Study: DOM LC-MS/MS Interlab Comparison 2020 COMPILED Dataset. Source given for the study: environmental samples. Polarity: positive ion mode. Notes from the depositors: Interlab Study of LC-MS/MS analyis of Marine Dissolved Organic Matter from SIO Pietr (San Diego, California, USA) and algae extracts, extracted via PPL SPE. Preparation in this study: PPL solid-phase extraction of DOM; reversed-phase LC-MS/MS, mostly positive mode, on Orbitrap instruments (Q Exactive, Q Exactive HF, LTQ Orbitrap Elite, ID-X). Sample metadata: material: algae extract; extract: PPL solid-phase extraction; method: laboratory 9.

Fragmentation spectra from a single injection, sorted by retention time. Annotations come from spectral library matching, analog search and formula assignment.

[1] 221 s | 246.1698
109.1014 (33), 133.1011 (55, C10H13+), 145.0494 (24), 151.1116 (38), 154.1225 (200, C9H16NO+ loss of C3H8O3), 168.1380 (25), 169.0857 (29), 172.1331 (25), 179.1065 (30), 186.0912 (104), 186.1487 (999, C10H20NO2+ loss of C2H4O2), 196.1331 (37), 200.1643 (99, C11H22NO2+ loss of CH2O2), 229.1067 (21), 246.1699 (612, C12H24NO4+ (precursor))
Which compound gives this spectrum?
The ion is C12H24NO4+. Class: Carboxylic acids and derivatives. Estimated probability 1.00.

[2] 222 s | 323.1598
84.0449 (201, C4H6NO+), 116.0707 (24), 120.0809 (999, C8H10N+), 121.0649 (56, C8H9O+), 131.0492 (38), 144.0654 (89, C6H10NO3+), 163.0752 (64, C10H11O2+), 180.1017 (831, C10H14NO2+), 186.0912 (47, C12H12NO+), 246.1121 (59, C14H16NO3+ loss of C2H7NO2), 306.1333 (86, C16H20NO5+ loss of NH3), 323.1601 (66, C16H23N2O5+ (precursor))
Which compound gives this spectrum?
The ion is C16H23N2O5+. Class: Carboxylic acids and derivatives. Estimated probability 1.00.

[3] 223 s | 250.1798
134.0964 (25, C9H12N+), 172.1121 (14), 185.9277 (19), 186.1276 (365, C13H16N+ loss of C2H8O2), 203.9382 (55), 208.9435 (52), 214.1588 (618, C15H20N+ loss of 2 H2O), 226.9540 (104), 232.1693 (327, C15H22NO+ loss of H2O), 250.1798 (999, C15H24NO2+ (precursor))
What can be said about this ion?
Likely formula C15H23NO2 ([M+H]+, ion C15H24NO2+). Estimated probability 0.94.

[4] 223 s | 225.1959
81.0704 (32, C6H9+), 95.0859 (44, C7H11+), 99.0444 (118), 107.0858 (48, C8H11+), 109.0651 (55, C7H9O+), 119.0857 (61, C9H11+), 121.1013 (157, C9H13+), 123.0806 (74, C8H11O+), 139.1116 (29, C9H15O+ loss of C4H10N2), 149.0960 (38), 151.0753 (37), 161.1324 (75, C12H17+ loss of CH8N2O), 165.0910 (36), 165.1276 (46, C11H17O+ loss of C2H8N2), 165.1385 (104, C10H17N2+ loss of C3H8O), 167.1064 (48), 179.1429 (107, C12H19O+ loss of CH6N2), 183.1378 (47), 189.1271 (46), 207.1379 (124), 207.1854 (530, C13H23N2+ loss of H2O), 225.1958 (999, C13H25N2O+ (precursor))
Which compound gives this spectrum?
Likely formula C13H24N2O ([M+H]+, ion C13H25N2O+). Estimated probability 0.76.

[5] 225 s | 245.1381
55.0550 (171, C4H7+), 57.0342 (165, C3H5O+), 67.0549 (110, C5H7+), 69.0341 (42, C4H5O+), 69.0705 (45, C5H9+), 79.0548 (51, C6H7+), 81.0704 (64, C6H9+), 83.0860 (302, C6H11+), 93.0703 (55, C7H9+), 97.1015 (758, C7H13+), 107.0858 (180, C8H11+), 109.1014 (38, C8H13+), 111.0807 (86, C7H11O+), 125.0961 (971, C8H13O+), 135.0804 (78, C9H11O+), 143.1065 (71), 153.0909 (89, C9H13O2+ loss of C3H8O3), 171.1013 (159, C9H15O3+ loss of C3H6O2), 175.0964 (30, C8H15O4+ loss of C4H6O), 189.1119 (997, C9H17O4+ loss of C3H4O), 227.1275 (244), 245.1381 (999, C12H21O5+ (precursor))
Identity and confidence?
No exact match. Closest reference: Diethyl 2-methyl-3-oxosuccinate, CCOC(=O)C(=O)C(C)C(=O)OCC ([M+H]+ 203.0914), shifted by +42.0470 (+C3H6). Formula C12H20O5, [M+H]+. The link is tentative.

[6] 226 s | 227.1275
55.0550 (71, C4H7+), 67.0549 (89, C5H7+), 79.0547 (49, C6H7+), 81.0704 (42, C6H9+), 83.0860 (73, C6H11+), 93.0703 (44, C7H9+), 97.1015 (250, C7H13+), 100.1124 (59), 107.0857 (103, C8H11+), 109.1014 (72, C8H13+), 123.0805 (81, C8H11O+), 125.0961 (362, C8H13O+), 135.0803 (53, C9H11O+ loss of C3H8O3), 151.1116 (47, C10H15O+ loss of C2H4O3), 153.0908 (39, C9H13O2+ loss of C3H6O2), 171.1014 (50, C9H15O3+ loss of C3H4O), 189.1118 (247, C9H17O4+ loss of C3H2), 203.9380 (59), 208.9434 (37), 209.1533 (56), 209.1644 (36), 227.1274 (999, C12H19O4+ (precursor))
What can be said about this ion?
The ion is C12H19O4+. Estimated probability 1.00.

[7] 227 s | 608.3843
87.0445 (155, C4H7O2+), 89.0601 (999, C4H9O2+), 133.0858 (575, C6H13O3+), 175.0962 (34), 177.1119 (208, C8H17O4+), 221.1380 (42, C10H21O5+), 591.3594 (79)
What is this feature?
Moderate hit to HO-PEG13-OH, OCCOCCOCCOCCOCCOCCOCCOCCOCCOCCOCCOCCOCCO; C26H54O14 as [M+NH4]+. The formula is firmer than the structure.

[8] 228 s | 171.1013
55.0550 (425, C4H7+), 69.0704 (38), 71.0497 (40, C4H7O+), 72.0450 (120), 81.0704 (29), 83.0496 (25), 83.0860 (999, C6H11+ loss of C3H4O3), 89.0714 (200), 93.0703 (28), 97.0651 (46, C6H9O+ loss of C3H6O2), 97.1015 (45, C7H13+ loss of C2H2O3), 107.0857 (194, C8H11+ loss of CH2O2 + H2O), 111.0442 (118, C6H7O2+ loss of C3H8O), 111.0806 (54, C7H11O+ loss of C2H4O2), 117.9596 (34), 125.0961 (247, C8H13O+ loss of CH2O2), 143.1065 (100, C8H15O2+ loss of CO), 147.9448 (43), 148.0275 (20), 153.0909 (64, C9H13O2+ loss of H2O), 171.1010 (61, C9H15O3+ (precursor))
Which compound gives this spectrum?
The ion is C9H15O3+. Estimated probability 1.00.

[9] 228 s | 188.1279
55.0550 (144, C4H7+), 55.9352 (135), 69.0705 (65, C5H9+), 83.0860 (999, C6H11+), 84.0448 (80, C4H6NO+), 90.9481 (60), 100.1124 (347, C6H14N+ loss of C3H4O3), 105.9350 (97), 111.0806 (185, C7H11O+ loss of C2H7NO2), 123.9453 (129), 125.0961 (130, C8H13O+ loss of CH5NO2), 128.1070 (106, C7H14NO+ loss of C2H4O2), 143.1065 (537, C8H15O2+ loss of CH3NO), 146.0596 (70), 156.1017 (107, C8H14NO2+ loss of CH4O), 163.9400 (109), 164.9401 (84), 171.1012 (187, C9H15O3+ loss of NH3), 171.1570 (103), 173.0833 (118), 181.9505 (89), 182.9532 (99)
Best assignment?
The ion is C9H18NO3+. Estimated probability 1.00.

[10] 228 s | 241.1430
71.0497 (98, C4H7O+), 81.0703 (23), 83.0496 (27), 97.1015 (23), 99.0443 (999, C5H7O2+), 107.0857 (293, C8H11+), 109.0650 (20), 115.1231 (280), 125.0961 (430, C8H13O+), 127.0754 (35), 135.0802 (21), 143.1064 (60, C8H15O2+ loss of C5H6O2), 163.1114 (20), 181.0856 (22), 195.1012 (22), 223.1074 (21), 223.1329 (24), 241.1424 (31, C13H21O4+ (precursor))
Which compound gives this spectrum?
Likely formula C13H20O4 ([M+H]+, ion C13H21O4+). Estimated probability 0.82.
Candidates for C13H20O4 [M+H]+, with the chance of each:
- 6,6-dimethylundecane-2,5,7,10-tetrone, CC(=O)CCC(=O)C(C)(C)C(=O)CCC(C)=O (in silico): 0.13
- tridecane-2,5,9,12-tetrone, CC(=O)CCC(=O)CCCC(=O)CCC(C)=O: 0.08
- CC12CCC3(OO1)C(C)(C)CCC(=O)C3(C)O2: 0.03
- other: 0.76

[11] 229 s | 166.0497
67.0548 (260, C5H7+ loss of C3HNO3), 95.0495 (141, C6H7O+ loss of C2HNO2), 110.0602 (21), 120.0808 (21), 138.0548 (999, C7H8NO2+ loss of CO), 142.9667 (61), 166.0496 (82, C8H8NO3+ (precursor))
Annotation?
The ion is C8H8NO3+. Estimated probability 0.99.

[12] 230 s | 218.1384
71.0497 (20), 72.0450 (35), 95.0859 (67, C7H11+), 97.0651 (189, C6H9O+), 113.0963 (82, C7H13O+), 115.0755 (48, C6H11O2+), 140.0785 (46), 143.0702 (55, C7H11O3+ loss of C3H9NO), 155.1064 (999, C9H15O2+ loss of CH5NO2), 168.0733 (45), 183.1014 (23), 194.9414 (53), 200.0704 (34), 201.1119 (173, C10H17O4+ loss of NH3), 212.9508 (35)
Identity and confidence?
Likely formula C10H16O4 ([M+NH4]+, ion C10H20NO4+). Estimated probability 0.96.

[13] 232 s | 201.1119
71.0498 (110, C4H7O+), 85.0765 (123), 86.0605 (119), 95.0859 (311, C7H11+), 97.0651 (819, C6H9O+), 103.0868 (134), 113.0963 (368, C7H13O+ loss of C3H4O3), 115.0755 (439, C6H11O2+ loss of C4H6O2), 119.0857 (82, C9H11+ loss of CH6O4), 121.1013 (84, C9H13+ loss of CH4O4), 123.0805 (214, C8H11O+ loss of C2H6O3), 128.9507 (137), 137.0959 (166, C9H13O+ loss of CH2O2 + H2O), 143.0701 (261, C7H11O3+ loss of C3H6O), 146.9611 (148), 151.0752 (239, C9H11O2+ loss of CH6O2), 155.1064 (999, C9H15O2+ loss of CH2O2), 155.9745 (264), 156.1381 (81), 156.9825 (81), 177.9561 (269), 201.1116 (90, C10H17O4+ (precursor))
Annotation?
The ion is C10H17O4+. Estimated probability 1.00.

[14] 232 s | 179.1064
91.0546 (30, C7H7+ loss of C4H8O2), 93.0703 (69, C7H9+ loss of C4H6O2), 95.0495 (21), 105.0701 (75, C8H9+ loss of C3H6O2), 107.0857 (173, C8H11+ loss of C3H4O2), 109.1014 (29, C8H13+ loss of C3H2O2), 113.9638 (23), 116.9720 (39), 119.0856 (88, C9H11+ loss of C2H4O2), 121.0648 (41, C8H9O+ loss of C3H6O), 123.0917 (16), 131.9742 (18), 133.1011 (525, C10H13+ loss of CH2O2), 135.1167 (24, C10H15+ loss of CO2), 137.0595 (17), 137.0959 (37, C9H13O+ loss of C2H2O), 139.9877 (34), 151.1116 (41, C10H15O+ loss of CO), 155.9745 (38), 161.0959 (228, C11H13O+ loss of H2O), 162.1275 (21), 179.1064 (999, C11H15O2+ (precursor))
Identity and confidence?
The ion is C11H15O2+. Estimated probability 1.00.

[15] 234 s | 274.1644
74.0242 (541, C2H4NO2+), 81.0704 (99, C6H9+), 83.0860 (78, C6H11+), 97.1015 (91, C7H13+), 123.1169 (400, C9H15+), 125.0961 (176, C8H13O+), 133.1011 (200, C10H13+), 146.0446 (117, C5H8NO4+), 151.1115 (77, C10H15O+), 153.0910 (77, C9H13O2+), 160.0603 (650, C6H10NO4+), 169.1219 (84, C10H17O2+), 187.1326 (917, C10H19O3+ loss of C3H5NO2), 189.1119 (74, C9H17O4+ loss of C4H7NO), 196.1330 (999, C11H18NO2+ loss of C2H6O3), 201.1483 (150, C11H21O3+ loss of C2H3NO2), 203.1275 (174, C10H19O4+ loss of C3H5NO), 214.1434 (642, C11H20NO3+ loss of C2H4O2), 225.1118 (98, C12H17O4+ loss of CH7NO), 228.1591 (737, C12H22NO3+ loss of CH2O2), 242.1382 (97, C12H20NO4+ loss of CH4O), 274.1655 (632, C13H24NO5+ (precursor))
What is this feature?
Likely formula C13H23NO5 ([M+H]+, ion C13H24NO5+). Estimated probability 0.97.

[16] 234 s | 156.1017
55.0186 (87, C3H3O+), 55.0550 (240, C4H7+), 67.0549 (72, C5H7+ loss of C3H7NO2), 69.0705 (378, C5H9+ loss of C3H5NO2), 79.0547 (70, C6H7+ loss of C2H7NO2), 83.0860 (999, C6H11+ loss of C2H3NO2), 85.1016 (82, C6H13+ loss of C2HNO2), 86.0605 (52, C4H8NO+ loss of C4H6O), 86.0969 (212, C5H12N+ loss of C3H2O2), 93.0703 (244, C7H9+ loss of CH5NO2), 95.0859 (200, C7H11+ loss of CH3NO2), 97.0651 (67, C6H9O+ loss of C2H5NO), 110.0715 (133), 110.0966 (261, C7H12N+ loss of CH2O2), 111.0806 (851, C7H11O+ loss of CH3NO), 112.1122 (64, C7H14N+ loss of CO2), 121.0649 (136, C8H9O+ loss of H2O + NH3), 128.1070 (397, C7H14NO+ loss of CO), 128.1433 (112), 138.0912 (135, C8H12NO+ loss of H2O), 139.0752 (497, C8H11O2+ loss of NH3), 156.1017 (317, C8H14NO2+ (precursor))
What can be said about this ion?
The ion is C8H14NO2+. Estimated probability 1.00.

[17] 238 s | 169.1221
57.0707 (43, C4H9+), 67.0549 (76, C5H7+), 71.0498 (71, C4H7O+ loss of C6H10O), 81.0704 (317, C6H9+ loss of C4H8O2), 93.0703 (60, C7H9+ loss of C3H8O2), 95.0496 (61, C6H7O+ loss of C4H10O), 95.0860 (106, C7H11+ loss of C3H6O2), 107.0858 (52, C8H11+ loss of C2H6O2), 109.0651 (768, C7H9O+ loss of C3H8O), 109.1015 (581, C8H13+ loss of C2H4O2), 111.0807 (883, C7H11O+ loss of C3H6O), 123.0806 (109, C8H11O+ loss of C2H6O), 123.1169 (86, C9H15+ loss of CH2O2), 127.0391 (75), 127.0754 (72, C7H11O2+ loss of C3H6), 127.1118 (999, C8H15O+ loss of C2H2O), 128.9508 (47), 137.0597 (834), 146.9613 (44), 151.0753 (65), 151.1117 (62, C10H15O+ loss of H2O), 169.1222 (350, C10H17O2+ (precursor))
Which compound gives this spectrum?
The ion is C10H17O2+. Estimated probability 1.00.

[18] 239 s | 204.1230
81.0704 (25), 109.0651 (88, C7H9O+ loss of C2H9NO3), 127.0755 (27), 137.0597 (999, C8H9O2+ loss of CH9NO2), 155.0701 (71, C8H11O3+ loss of CH7NO), 169.0858 (153, C9H13O3+ loss of H2O + NH3), 173.0807 (144, C8H13O4+ loss of CH5N), 187.0964 (309, C9H15O4+ loss of NH3)
Best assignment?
The ion is C9H18NO4+. Estimated probability 1.00.

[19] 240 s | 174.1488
69.0705 (57, C5H9+), 114.1279 (178, C7H16N+ loss of C2H4O2), 128.1434 (999, C8H18N+ loss of CH2O2), 132.0805 (32), 148.9769 (38), 149.9403 (22), 174.1485 (51, C9H20NO2+ (precursor))
What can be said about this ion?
Likely formula C9H19NO2 ([M+H]+, ion C9H20NO2+). Class: Carboxylic acids and derivatives. Estimated probability 0.97.

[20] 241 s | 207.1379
73.0654 (77, C4H9O+), 105.0702 (56, C8H9+), 107.0858 (91, C8H11+), 109.0650 (116, C7H9O+ loss of C6H10O), 115.9642 (47), 119.0857 (92, C9H11+ loss of C4H8O2), 121.1013 (171, C9H13+ loss of C4H6O2), 123.0805 (151, C8H11O+ loss of C5H8O), 135.0804 (87, C9H11O+ loss of C4H8O), 137.0960 (50, C9H13O+ loss of C4H6O), 145.1011 (69, C11H13+ loss of C2H6O2), 147.0803 (66, C10H11O+ loss of C3H8O), 147.1167 (117, C11H15+ loss of C2H4O2), 149.0960 (246, C10H13O+ loss of C3H6O), 151.0752 (155, C9H11O2+ loss of C4H8), 161.0960 (51, C11H13O+ loss of C2H6O), 161.1323 (63, C12H17+ loss of CH2O2), 163.1115 (170, C11H15O+ loss of C2H4O), 165.1273 (179, C11H17O+ loss of C2H2O), 171.1166 (83, C13H15+ loss of 2 H2O), 189.1272 (258, C13H17O+ loss of H2O), 207.1378 (999, C13H19O2+ (precursor))
What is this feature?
The ion is C13H19O2+. Estimated probability 1.00.

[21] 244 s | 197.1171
67.0549 (93), 93.0703 (86, C7H9+), 95.0496 (245, C6H7O+), 95.0859 (47, C7H11+), 105.0702 (42, C8H9+ loss of C3H8O3), 107.0859 (293, C8H11+ loss of C3H6O3), 109.0652 (44, C7H9O+ loss of C4H8O2), 109.1015 (95, C8H13+ loss of C3H4O3), 113.0600 (79, C6H9O2+ loss of C5H8O), 119.0857 (75, C9H11+ loss of C2H6O3), 123.0442 (59, C7H7O2+ loss of C4H10O), 123.0806 (71, C8H11O+ loss of C3H6O2), 133.1012 (289, C10H13+ loss of CH2O2 + H2O), 135.1168 (419, C10H15+ loss of CH2O3), 137.0597 (57, C8H9O2+ loss of C3H8O), 137.0961 (79, C9H13O+ loss of C2H4O2), 141.0546 (129), 151.0752 (39, C9H11O2+ loss of C2H6O), 151.1117 (83, C10H15O+ loss of CH2O2), 161.0960 (235, C11H13O+ loss of 2 H2O), 179.1066 (929, C11H15O2+ loss of H2O), 197.1172 (999, C11H17O3+ (precursor))
Which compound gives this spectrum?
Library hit: Loliolide; C11H16O3; [M+H]+; CC1(C)CC(O)CC2(C)OC(=O)C=C12. (Organoheterocyclic compounds / Benzofurans)

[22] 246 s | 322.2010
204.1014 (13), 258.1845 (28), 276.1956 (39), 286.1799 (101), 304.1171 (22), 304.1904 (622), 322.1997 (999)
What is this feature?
No annotation.

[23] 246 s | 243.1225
81.0704 (154, C6H9+), 93.0703 (91, C7H9+), 95.0860 (204, C7H11+), 99.0444 (598, C5H7O2+), 109.0651 (73, C7H9O+), 114.0916 (66), 119.0857 (439, C9H11+), 123.0806 (734, C8H11O+), 125.0598 (113, C7H9O2+), 127.0754 (108, C7H11O2+), 137.0961 (127, C9H13O+), 141.0910 (99, C8H13O2+), 147.0803 (379, C10H11O+ loss of C2H8O4), 151.0753 (113, C9H11O2+ loss of C3H8O3), 155.1066 (188, C9H15O2+ loss of C3H4O3), 165.0909 (492, C10H13O2+ loss of C2H6O3), 175.0752 (66, C11H11O2+ loss of CH8O3), 183.1015 (999, C10H15O3+ loss of C2H4O2), 189.1274 (65), 207.1016 (123, C12H15O3+ loss of 2 H2O), 207.1378 (141), 211.0969 (92, C11H15O4+ loss of CH4O)
Best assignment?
Likely formula C12H18O5 ([M+H]+, ion C12H19O5+). Estimated probability 0.87.

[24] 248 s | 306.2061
136.0616 (8), 145.0495 (18), 146.0961 (9, C10H12N+), 162.1277 (23, C11H16N+), 230.1172 (26), 260.2013 (6), 270.1850 (33, C18H24NO+ loss of 2 H2O), 274.1432 (8), 288.1595 (8), 288.1955 (202, C18H26NO2+ loss of H2O), 306.2058 (999, C18H28NO3+ (precursor))
Identity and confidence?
The ion is C18H28NO3+. Estimated probability 1.00.

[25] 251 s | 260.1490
81.0704 (41, C6H9+), 90.0554 (103), 95.0859 (56, C7H11+), 97.1016 (31), 99.0444 (120, C5H7O2+), 102.0553 (43), 116.1071 (34), 119.0857 (153, C9H11+), 123.0806 (244, C8H11O+), 125.0598 (38), 125.0960 (35), 127.0754 (34), 137.0960 (45, C9H13O+), 147.0804 (98, C10H11O+), 155.1064 (87, C9H15O2+), 165.0909 (259, C10H13O2+ loss of C2H9NO3), 183.1014 (999, C10H15O3+ loss of C2H7NO2), 186.1487 (29), 203.1277 (32), 226.8856 (31), 242.1385 (159, C12H20NO4+ loss of H2O), 243.1224 (139, C12H19O5+ loss of NH3)
Annotation?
The ion is C12H22NO5+. Estimated probability 1.00.
